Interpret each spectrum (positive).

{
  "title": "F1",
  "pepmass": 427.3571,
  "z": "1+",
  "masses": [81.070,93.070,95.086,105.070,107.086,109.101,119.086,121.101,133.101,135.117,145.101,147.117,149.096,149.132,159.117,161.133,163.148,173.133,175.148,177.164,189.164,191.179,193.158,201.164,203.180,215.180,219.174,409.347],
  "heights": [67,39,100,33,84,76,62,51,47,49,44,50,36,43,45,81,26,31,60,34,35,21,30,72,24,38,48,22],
  "ann": ["C6H9+","C7H9+","C7H11+","C8H9+","C8H11+","C8H13+","C9H11+","C9H13+","C10H13+","C10H15+","C11H13+","C11H15+","C10H13O+","C11H17+","C12H15+","C12H17+","C12H19+","C13H17+","C13H19+","C13H21+","C14H21+","C14H23+","","C15H21+","C15H23+","C16H23+","C15H23O+","C29H45O+ (loss of H2O)"]
}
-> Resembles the [M+H]+ spectrum of 3-Hydroxy-11-ursen-28,13-olide (CC1CCC23CCC4(C)C5(C)CCC6C(C)(C)C(O)CCC6(C)C5C=CC4(OC2=O)C3C1C, m/z 455.3520); the precursor differs by -CO. Formula C29H46O2, [M+H]+. The formula is firmer than the structure. Retention 5.9 min.

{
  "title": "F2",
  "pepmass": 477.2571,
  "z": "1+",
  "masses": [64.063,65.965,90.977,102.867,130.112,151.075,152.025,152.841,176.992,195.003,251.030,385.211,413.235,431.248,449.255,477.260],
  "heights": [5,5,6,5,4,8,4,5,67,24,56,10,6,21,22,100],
  "ann": ["","","","","","C9H11O2+","","","C3H7NaO5P+","C3H9NaO6P+","C6H13NaO7P+","C18H35NaO5P+ (loss of C3H8O3)","","","","C21H43NaO8P+ (precursor)"]
}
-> Likely formula C21H43O8P ([M+Na]+, ion C21H43NaO8P+). Class: Glycerophospholipids. Another ion of the same compound would help confirm this. Retention 6.2 min.

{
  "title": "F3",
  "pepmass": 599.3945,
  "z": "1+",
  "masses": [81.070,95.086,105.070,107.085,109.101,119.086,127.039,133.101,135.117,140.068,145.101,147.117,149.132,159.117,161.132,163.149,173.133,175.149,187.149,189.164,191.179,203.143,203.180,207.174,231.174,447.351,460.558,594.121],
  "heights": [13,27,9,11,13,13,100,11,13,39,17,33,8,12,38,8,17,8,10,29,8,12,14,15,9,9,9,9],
  "ann": ["C6H9+","C7H11+","C8H9+","C8H11+","C8H13+","C9H11+","C6H7O3+","C10H13+","C10H15+","","C11H13+","C11H15+","C11H17+","C12H15+","C12H17+","C12H19+","C13H17+","C13H19+","","C14H21+","C14H23+","C14H19O+","C15H23+","C14H23O+","C16H23O+","","",""]
}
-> Ion formula C36H55O7+; adduct and structure open. Retention 6.4 min.

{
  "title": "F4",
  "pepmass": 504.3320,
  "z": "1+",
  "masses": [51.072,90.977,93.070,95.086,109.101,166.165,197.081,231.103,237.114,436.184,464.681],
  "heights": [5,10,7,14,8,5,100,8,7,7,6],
  "ann": ["","","C7H9+","C7H11+","C8H13+","","C10H13O4+","","","",""]
}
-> Ion formula C29H46NO6+; adduct and structure open. Retention 7.7 min.
